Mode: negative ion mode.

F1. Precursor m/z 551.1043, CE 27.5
59.0138 787 C2H3O2-
65.0032 156 C4HO-
87.0088 309 C3H3O3-
103.0037 218 C3H3O4-
107.0139 202
149.0244 197 C8H5O3-
150.0323 341 C8H6O3-•
151.0038 999
165.0558 302 C9H9O3-
195.0662 260 C10H11O4-
208.0378 168 C10H8O5-•
223.0613 551 C11H11O5-
285.0404 475 C15H9O6-
419.1355 175 C21H23O9- (loss of C3O6)
Result: C24H23O15-; most likely C24H24O15 as [M-H]-. No structure assigned.
Structure candidates for C24H24O15 [M-H]-, most likely first: O=C(O)CC(=O)OCC1OC(OC2C(=O)c3c(O)cc(O)cc3OC2c2ccc(O)c(O)c2)C(O)C(O)C1O (in silico), p=0.21; not listed, p=0.79

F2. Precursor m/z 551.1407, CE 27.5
59.0138 943 C2H3O2-
87.0088 332 C3H3O3-
103.0038 443 C3H3O4-
112.9880 118 C4HO4-
130.9987 158 C4H3O5-
149.0093 150 C4H5O6-
149.0244 256 C8H5O3-
150.0323 441 C8H6O3-•
164.0480 156 C9H8O3-•
165.0556 521 C9H9O3-
195.0663 410 C10H11O4-
208.0375 270 C10H8O5-•
223.0611 999 C11H11O5-
347.1497 292
Result: C25H27O14-; most likely C25H28O14 as [M-H]-. No structure assigned.

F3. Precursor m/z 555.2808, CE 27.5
59.0138 989 C2H3O2-
71.0138 448 C3H3O2-
73.0295 329 C3H5O2-
85.0295 155 C4H5O2-
89.0244 327 C3H5O3-
99.0088 999 C4H3O3-
101.0244 239 C4H5O3-
113.0246 196 C5H5O3-
131.0349 138 C5H7O4-
149.0455 389 C5H9O5-
191.0561 430 C7H11O6-
203.0561 208 C8H11O6-
513.2698 170
555.2802 449 C28H43O11- precursor
Result: Composition C28H43O11-; not identified further.

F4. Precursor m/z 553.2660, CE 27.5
59.0138 450 C2H3O2-
71.0139 103 C3H3O2-
87.0089 76 C3H3O3-
89.0244 121 C3H5O3-
112.9882 77 C4HO4-
119.0503 84 C8H7O-
134.0375 157 C8H6O2-•
179.0568 61 C6H11O6-
253.0870 75 C16H13O3-
287.2018 292 C19H27O2-
331.1917 999 C20H27O4-
332.1947 72
345.2070 61
373.2021 103 C22H29O5- (loss of C6H12O6)
Result: Composition C28H41O11-; not identified further. Likely class: Prenol lipids.

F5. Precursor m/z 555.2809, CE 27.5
59.0138 999 C2H3O2-
61.9884 107
71.0139 37
73.0296 35
134.0375 41
555.2818 64 C28H43O11- precursor
Result: Composition C28H43O11-; not identified further.

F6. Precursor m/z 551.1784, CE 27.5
59.0138 251 C2H3O2-
71.0138 125 C3H3O2-
132.0216 179
134.0374 250 C8H6O2-•
145.0296 183 C9H5O2-
150.0323 281 C8H6O3-•
160.0166 845
161.0245 115 C9H5O3-
165.0557 169 C9H9O3-
175.0400 999 C10H7O3-
193.0505 239 C10H9O4-
195.0662 182 C10H11O4-
337.0927 534
503.1559 816 C25H27O11- (loss of CH4O2)
Result: C26H31O13-; most likely C26H32O13 as [M-H]-. No structure assigned.

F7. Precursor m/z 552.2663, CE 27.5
59.0138 47 C2H3O2-
61.9883 999
149.0092 32
Result: The ion is best explained as C24H42NO13-.

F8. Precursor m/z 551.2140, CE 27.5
59.0138 999 C2H3O2-
71.0138 638 C3H3O2-
85.0295 133 C4H5O2-
87.0088 120 C3H3O3-
89.0245 853 C3H5O3-
101.0244 329 C4H5O3-
108.0218 296 C6H4O2-•
113.0245 302 C5H5O3-
119.0350 375 C4H7O4-
121.0296 186 C7H5O2-
152.0116 604 C7H4O4-•
179.0563 150 C6H11O6-
371.1500 300 C21H23O6- (loss of C6H12O6)
429.1037 214
Result: C27H35O12-; most likely C27H36O12 as [M-H]-. No structure assigned.

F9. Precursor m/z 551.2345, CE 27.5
59.0138 613 C2H3O2-
61.9883 240
71.0138 457 C3H3O2-
89.0244 386 C3H5O3-
101.0244 254 C4H5O3-
113.0245 177 C5H5O3-
119.0351 157 C4H7O4-
149.0093 180 C4H5O6-
165.1284 334 C11H17O-
183.1390 999 C11H19O2-
227.1289 813 C12H19O4-
341.1091 241 C12H21O11-
389.1573 115
551.2344 873 C24H39O14- precursor
Result: Composition C24H39O14-; not identified further.

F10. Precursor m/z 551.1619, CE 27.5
59.0138 217 C2H3O2-
61.9883 81
71.0139 62 C3H3O2-
89.0244 53 C3H5O3-
101.0246 46 C4H5O3-
108.0218 243 C6H4O2-•
113.0246 51 C5H5O3-
123.0453 147 C7H7O2-
152.0116 246 C7H4O4-•
167.0349 999 C8H7O4-
168.0668 70
209.0458 154 C10H9O5-
269.0661 49
329.0876 590
Result: C22H31O16-; most likely C20H28O14 as [M+CH3COO]-. No structure assigned.

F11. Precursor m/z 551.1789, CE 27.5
59.0138 231 C2H3O2-
71.0138 114 C3H3O2-
132.0218 184
134.0375 248 C8H6O2-•
145.0295 200 C9H5O2-
150.0323 294 C8H6O3-•
160.0166 865
161.0244 123 C9H5O3-
165.0556 207 C9H9O3-
175.0400 999 C10H7O3-
193.0506 282 C10H9O4-
195.0664 188 C10H11O4-
337.0928 518 C16H17O8-
503.1561 837 C25H27O11- (loss of CH4O2)
Result: C26H31O13-; most likely C26H32O13 as [M-H]-. No structure assigned.

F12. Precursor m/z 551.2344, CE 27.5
59.0138 180 C2H3O2-
71.0138 147 C3H3O2-
89.0244 94 C3H5O3-
101.0244 119 C4H5O3-
165.1285 340 C11H17O-
183.1389 999 C11H19O2-
197.1546 159 C12H21O2-
209.1183 84 C12H17O3-
227.1289 919 C12H19O4-
269.1392 125 C14H21O5-
299.1497 96
329.1604 319
389.1821 674 C18H29O9- (loss of C6H10O5)
551.2344 428 C24H39O14- precursor
Result: C24H39O14-; most likely C24H40O14 as [M-H]-. No structure assigned.

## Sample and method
Species named by the depositors: Pterocarpus macrocarpus
MS platform: Q Exactive
Dataset: Reference metabolome of Pterocarpus macrocarpus, several tissues, redundant spectra removed
